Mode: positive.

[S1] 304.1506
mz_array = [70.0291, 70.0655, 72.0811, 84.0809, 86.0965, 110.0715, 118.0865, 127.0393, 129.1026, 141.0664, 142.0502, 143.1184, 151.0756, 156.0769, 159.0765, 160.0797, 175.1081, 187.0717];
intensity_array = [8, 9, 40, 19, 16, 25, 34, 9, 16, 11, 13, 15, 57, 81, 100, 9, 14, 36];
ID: C12H22N3O6+; most likely C12H21N3O6 as [M+H]+. No structure assigned. It comes off at 28 s.
Annotated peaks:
- 70.0291 C3H4NO+
- 70.0655 C4H8N+
- 72.0811 C4H10N+
- 84.0809 C5H10N+
- 86.0965 C5H12N+
- 110.0715 C5H8N3+
- 118.0865 C5H12NO2+
- 127.0393 C6H7O3+
- 129.1026 C6H13N2O+
- 141.0664 C6H9N2O2+
- 142.0502 C6H8NO3+
- 143.1184 C7H15N2O+
- 151.0756 C9H11O2+
- 156.0769 C6H10N3O2+
- 159.0765 C6H11N2O3+
- 175.1081 C7H15N2O3+
- 187.0717 C7H11N2O4+

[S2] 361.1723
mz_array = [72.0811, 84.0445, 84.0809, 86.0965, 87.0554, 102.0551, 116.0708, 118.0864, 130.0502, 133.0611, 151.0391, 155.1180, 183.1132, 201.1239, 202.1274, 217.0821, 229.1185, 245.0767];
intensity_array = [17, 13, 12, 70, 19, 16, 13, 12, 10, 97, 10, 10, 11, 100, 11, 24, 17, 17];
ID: C14H25N4O7+; most likely C14H24N4O7 as [M+H]+. No structure assigned. It comes off at 27 s.
Annotated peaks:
- 72.0811 C4H10N+
- 84.0445 C4H6NO+
- 84.0809 C5H10N+
- 86.0965 C5H12N+
- 87.0554 C3H7N2O+
- 102.0551 C4H8NO2+
- 116.0708 C5H10NO2+
- 118.0864 C5H12NO2+
- 130.0502 C5H8NO3+
- 133.0611 C4H9N2O3+
- 151.0391 C8H7O3+
- 155.1180 C8H15N2O+
- 183.1132 C9H15N2O2+
- 201.1239 C9H17N2O3+
- 217.0821 C8H13N2O5+
- 229.1185 C10H17N2O4+
- 245.0767 C9H13N2O6+

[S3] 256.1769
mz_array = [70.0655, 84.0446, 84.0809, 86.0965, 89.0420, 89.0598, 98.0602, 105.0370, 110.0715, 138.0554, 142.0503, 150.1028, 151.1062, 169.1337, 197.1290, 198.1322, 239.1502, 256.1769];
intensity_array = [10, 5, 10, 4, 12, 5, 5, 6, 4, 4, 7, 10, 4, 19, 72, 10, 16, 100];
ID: Ion formula probably C11H22N5O2+. It comes off at 27 s.
Annotated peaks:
- 70.0655 C4H8N+
- 84.0446 C4H6NO+
- 84.0809 C5H10N+
- 86.0965 C5H12N+
- 98.0602 C5H8NO+
- 110.0715 C5H8N3+
- 138.0554 C7H8NO2+
- 150.1028 C8H12N3+
- 169.1337 C9H17N2O+ loss of C2H5N3O
- 197.1290 C10H17N2O2+ loss of CH5N3
- 239.1502 C11H19N4O2+ loss of NH3
- 256.1769 C11H22N5O2+ (precursor)

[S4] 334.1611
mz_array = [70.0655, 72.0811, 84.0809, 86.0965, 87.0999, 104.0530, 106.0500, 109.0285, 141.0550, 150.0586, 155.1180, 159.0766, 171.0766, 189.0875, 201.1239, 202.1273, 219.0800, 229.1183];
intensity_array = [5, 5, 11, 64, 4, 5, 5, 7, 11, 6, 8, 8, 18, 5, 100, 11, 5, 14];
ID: C13H24N3O7+; most likely C13H23N3O7 as [M+H]+. No structure assigned. It comes off at 28 s.
Annotated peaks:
- 70.0655 C4H8N+
- 72.0811 C4H10N+
- 84.0809 C5H10N+
- 86.0965 C5H12N+
- 106.0500 C3H8NO3+
- 109.0285 C6H5O2+
- 141.0550 C7H9O3+
- 155.1180 C8H15N2O+
- 159.0766 C6H11N2O3+
- 171.0766 C7H11N2O3+
- 189.0875 C7H13N2O4+
- 201.1239 C9H17N2O3+
- 229.1183 C10H17N2O4+

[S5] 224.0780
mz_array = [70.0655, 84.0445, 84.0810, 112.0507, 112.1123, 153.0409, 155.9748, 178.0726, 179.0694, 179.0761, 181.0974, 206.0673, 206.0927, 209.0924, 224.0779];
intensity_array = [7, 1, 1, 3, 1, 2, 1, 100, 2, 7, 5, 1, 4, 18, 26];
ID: Composition C8H10N5O3+; not identified further. It comes off at 27 s.
Annotated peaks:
- 70.0655 C4H8N+
- 178.0726 C7H8N5O+ loss of CH2O2
- 224.0779 C8H10N5O3+ (precursor)

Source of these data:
Species: Mus musculus
Acquired on: Q Exactive
Run details: treatment: mono-colonized with Fusicatenibacter saccharivorans; material: feces
Project: Mono-Colonized GF Reporter Mice
MassIVE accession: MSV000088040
